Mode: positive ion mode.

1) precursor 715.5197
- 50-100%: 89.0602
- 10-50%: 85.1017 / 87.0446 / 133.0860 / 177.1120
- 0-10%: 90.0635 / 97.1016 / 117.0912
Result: The ion is C36H75O13+. Likely class: Organooxygen compounds. (p = 0.98). It comes off at 328 s.
Peaks: 85.1017 = C6H13+; 87.0446 = C4H7O2+; 89.0602 = C4H9O2+; 97.1016 = C7H13+; 117.0912 = C6H13O2+; 177.1120 = C8H17O4+

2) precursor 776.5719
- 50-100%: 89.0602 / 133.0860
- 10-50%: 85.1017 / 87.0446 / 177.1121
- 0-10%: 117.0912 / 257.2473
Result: C38H82NO14+; most likely C38H78O14 as [M+NH4]+. No structure assigned. (p = 0.91). It comes off at 327 s.
Ranked candidates for C38H78O14 [M+NH4]+: CCCCCCCCCCCCOCCOCCOCCOCCOCCOCCOCCOCCOCCOCCOCCOCCOCCO 30%; none of these 70%
Peaks: 85.1017 = C6H13+; 87.0446 = C4H7O2+; 89.0602 = C4H9O2+; 117.0912 = C6H13O2+; 177.1121 = C8H17O4+; 257.2473 = C16H33O2+

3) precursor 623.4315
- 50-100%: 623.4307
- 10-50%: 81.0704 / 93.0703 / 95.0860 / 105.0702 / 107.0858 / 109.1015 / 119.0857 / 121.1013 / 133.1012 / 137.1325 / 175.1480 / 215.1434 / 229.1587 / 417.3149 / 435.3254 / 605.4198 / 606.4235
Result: The ion is C39H59O6+. (p = 0.96). It comes off at 332 s.
Peaks: 81.0704 = C6H9+; 93.0703 = C7H9+; 95.0860 = C7H11+; 105.0702 = C8H9+; 107.0858 = C8H11+; 109.1015 = C8H13+; 119.0857 = C9H11+; 121.1013 = C9H13+; 137.1325 = C10H17+; 175.1480 = C13H19+; 215.1434 = C15H19O+; 229.1587 = C16H21O+; 417.3149 = C30H41O+; 435.3254 = C30H43O2+ (loss of C9H16O4); 605.4198 = C39H57O5+ (loss of H2O); 623.4307 = C39H59O6+ (precursor)

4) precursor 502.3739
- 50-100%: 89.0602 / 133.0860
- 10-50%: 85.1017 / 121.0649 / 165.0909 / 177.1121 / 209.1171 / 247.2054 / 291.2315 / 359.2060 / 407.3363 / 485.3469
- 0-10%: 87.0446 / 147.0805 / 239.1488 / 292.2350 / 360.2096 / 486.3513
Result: The ion is C27H52NO7+. Likely class: Benzene and substituted derivatives. (p = 1.00). It comes off at 327 s.
Peaks: 85.1017 = C6H13+; 87.0446 = C4H7O2+; 121.0649 = C8H9O+; 147.0805 = C10H11O+; 165.0909 = C10H13O2+; 209.1171 = C12H17O3+; 239.1488 = C10H23O6+; 247.2054 = C17H27O+; 359.2060 = C18H31O7+ (loss of C9H21N); 407.3363 = C22H47O6+ (loss of C5H5NO); 485.3469 = C27H49O7+ (loss of NH3)

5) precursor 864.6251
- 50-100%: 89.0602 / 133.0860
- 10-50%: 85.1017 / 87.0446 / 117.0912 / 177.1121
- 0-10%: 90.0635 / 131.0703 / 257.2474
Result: C42H90NO16+; most likely C42H86O16 as [M+NH4]+. No structure assigned. (p = 0.92). It comes off at 326 s.
Ranked candidates for C42H86O16 [M+NH4]+: CCCCCCCCCCCCOCCOCCOCCOCCOCCOCCOCCOCCOCCOCCOCCOCCOCCOCCOCCO 30%; none of these 70%
Peaks: 85.1017 = C6H13+; 87.0446 = C4H7O2+; 89.0602 = C4H9O2+; 117.0912 = C6H13O2+; 131.0703 = C6H11O3+; 177.1121 = C8H17O4+; 257.2474 = C16H33O2+

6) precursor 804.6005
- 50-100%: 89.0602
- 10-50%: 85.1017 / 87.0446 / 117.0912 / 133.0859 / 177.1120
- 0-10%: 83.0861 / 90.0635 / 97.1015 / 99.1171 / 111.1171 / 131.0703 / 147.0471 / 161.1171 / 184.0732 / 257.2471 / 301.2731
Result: C40H86NO14+; most likely C40H82O14 as [M+NH4]+. No structure assigned. Likely class: Organooxygen compounds. (p = 0.90). It comes off at 337 s.
Ranked candidates for C40H82O14 [M+NH4]+: CCCCCCCCCCCCCCOCCOCCOCCOCCOCCOCCOCCOCCOCCOCCOCCOCCOCCO 49%; none of these 51%
Peaks: 83.0861 = C6H11+; 85.1017 = C6H13+; 87.0446 = C4H7O2+; 89.0602 = C4H9O2+; 97.1015 = C7H13+; 99.1171 = C7H15+; 111.1171 = C8H15+; 117.0912 = C6H13O2+; 131.0703 = C6H11O3+; 161.1171 = C8H17O3+; 177.1120 = C8H17O4+; 257.2471 = C16H33O2+; 301.2731 = C18H37O3+

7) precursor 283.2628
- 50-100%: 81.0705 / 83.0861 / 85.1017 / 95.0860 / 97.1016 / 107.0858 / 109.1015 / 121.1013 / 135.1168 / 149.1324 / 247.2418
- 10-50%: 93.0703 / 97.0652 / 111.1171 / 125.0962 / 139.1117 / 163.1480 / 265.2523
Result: The ion is C18H35O2+. (p = 1.00). It comes off at 329 s.
Peaks: 81.0705 = C6H9+; 83.0861 = C6H11+; 85.1017 = C6H13+ (loss of C12H22O2); 93.0703 = C7H9+ (loss of C11H26O2); 95.0860 = C7H11+ (loss of C11H24O2); 97.0652 = C6H9O+ (loss of C12H26O); 97.1016 = C7H13+ (loss of C11H22O2); 107.0858 = C8H11+ (loss of C10H24O2); 109.1015 = C8H13+ (loss of C10H22O2); 111.1171 = C8H15+ (loss of C10H20O2); 121.1013 = C9H13+ (loss of C9H22O2); 125.0962 = C8H13O+ (loss of C10H22O); 135.1168 = C10H15+ (loss of C8H20O2); 139.1117 = C9H15O+ (loss of C9H20O); 149.1324 = C11H17+ (loss of C7H18O2); 247.2418 = C18H31+ (loss of 2 H2O); 265.2523 = C18H33O+ (loss of H2O)

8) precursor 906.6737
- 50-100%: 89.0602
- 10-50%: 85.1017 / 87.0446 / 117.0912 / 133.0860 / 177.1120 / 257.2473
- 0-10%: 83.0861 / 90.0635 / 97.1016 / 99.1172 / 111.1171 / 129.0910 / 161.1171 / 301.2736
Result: C45H96NO16+; most likely C45H92O16 as [M+NH4]+. No structure assigned. (p = 0.91). It comes off at 339 s.
Ranked candidates for C45H92O16 [M+NH4]+: CCCCCCCCCCCCCCCOCCOCCOCCOCCOCCOCCOCCOCCOCCOCCOCCOCCOCCOCCOCCO 22%; none of these 78%
Peaks: 83.0861 = C6H11+; 85.1017 = C6H13+; 87.0446 = C4H7O2+; 89.0602 = C4H9O2+; 97.1016 = C7H13+; 99.1172 = C7H15+; 111.1171 = C8H15+; 117.0912 = C6H13O2+; 129.0910 = C7H13O2+; 161.1171 = C8H17O3+; 177.1120 = C8H17O4+; 257.2473 = C16H33O2+; 301.2736 = C18H37O3+

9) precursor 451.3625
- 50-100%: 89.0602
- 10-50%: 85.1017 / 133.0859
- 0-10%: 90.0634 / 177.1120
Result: The ion is C24H51O7+. (p = 1.00). It comes off at 332 s.
Peaks: 85.1017 = C6H13+

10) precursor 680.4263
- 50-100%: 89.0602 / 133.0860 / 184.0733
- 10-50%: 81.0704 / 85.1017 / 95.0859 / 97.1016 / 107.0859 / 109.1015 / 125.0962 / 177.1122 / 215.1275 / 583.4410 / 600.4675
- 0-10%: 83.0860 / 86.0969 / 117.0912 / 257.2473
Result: Formula only (level 4): ion C37H63NO8P+; adduct uncertain. It comes off at 330 s.
Peaks: 81.0704 = C6H9+; 83.0860 = C6H11+; 85.1017 = C6H13+; 86.0969 = C5H12N+; 95.0859 = C7H11+; 97.1016 = C7H13+; 107.0859 = C8H11+; 109.1015 = C8H13+; 117.0912 = C6H13O2+; 125.0962 = C8H13O+; 184.0733 = C5H15NO4P+; 215.1275 = C11H19O4+; 257.2473 = C16H33O2+

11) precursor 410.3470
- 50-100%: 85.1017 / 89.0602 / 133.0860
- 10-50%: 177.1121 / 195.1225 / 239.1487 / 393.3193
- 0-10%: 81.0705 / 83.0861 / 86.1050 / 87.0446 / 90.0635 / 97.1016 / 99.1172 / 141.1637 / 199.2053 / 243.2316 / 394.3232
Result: C21H48NO6+; most likely C21H44O6 as [M+NH4]+. No structure assigned. Likely class: Organooxygen compounds. (p = 0.98). It comes off at 324 s.
Ranked candidates for C21H44O6 [M+NH4]+: 2-[2-[2-[2-(2-undecoxyethoxy)ethoxy]ethoxy]ethoxy]ethanol, CCCCCCCCCCCOCCOCCOCCOCCOCCO 11%; CCCCCCCCCCOCC(C)OCCOCCOCCOCCO (in silico) 6%; CCCCCCCCCCOCCCOCCOCCOCCOCCO (in silico) 5%; none of these 78%
Peaks: 81.0705 = C6H9+; 83.0861 = C6H11+; 85.1017 = C6H13+; 87.0446 = C4H7O2+; 97.1016 = C7H13+; 99.1172 = C7H15+; 141.1637 = C10H21+; 195.1225 = C8H19O5+; 199.2053 = C13H27O+; 239.1487 = C10H23O6+ (loss of C11H25N)

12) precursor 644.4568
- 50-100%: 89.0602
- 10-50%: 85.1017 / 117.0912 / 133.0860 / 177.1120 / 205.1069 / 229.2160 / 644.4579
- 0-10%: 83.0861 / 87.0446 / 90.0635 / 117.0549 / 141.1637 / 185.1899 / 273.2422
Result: C31H66NO12+; most likely C31H62O12 as [M+NH4]+. No structure assigned. (p = 0.94). It comes off at 325 s.
Ranked candidates for C31H62O12 [M+NH4]+: CCCCCCCCCCOCCOCCOCCOCCOCCOCCOCCOCCOCCOCCC(=O)O 25%; CCCCCCCCCCOCCOCCOCCOCCOCCOCCOCCOCCOCCOCCOC=O (in silico) 4%; none of these 71%
Peaks: 83.0861 = C6H11+; 85.1017 = C6H13+; 87.0446 = C4H7O2+; 89.0602 = C4H9O2+; 117.0549 = C5H9O3+; 117.0912 = C6H13O2+; 141.1637 = C10H21+; 177.1120 = C8H17O4+; 185.1899 = C12H25O+; 205.1069 = C9H17O5+; 229.2160 = C14H29O2+; 273.2422 = C16H33O3+; 644.4579 = C31H66NO12+ (precursor)

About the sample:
Source given for the study: environmental samples
Acquired on: Q-Exactive
Preparation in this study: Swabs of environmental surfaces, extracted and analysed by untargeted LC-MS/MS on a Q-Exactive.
Setting: human habitat
Material: environmental swab
Data set: MS Human Habitat Group 2
Keywords: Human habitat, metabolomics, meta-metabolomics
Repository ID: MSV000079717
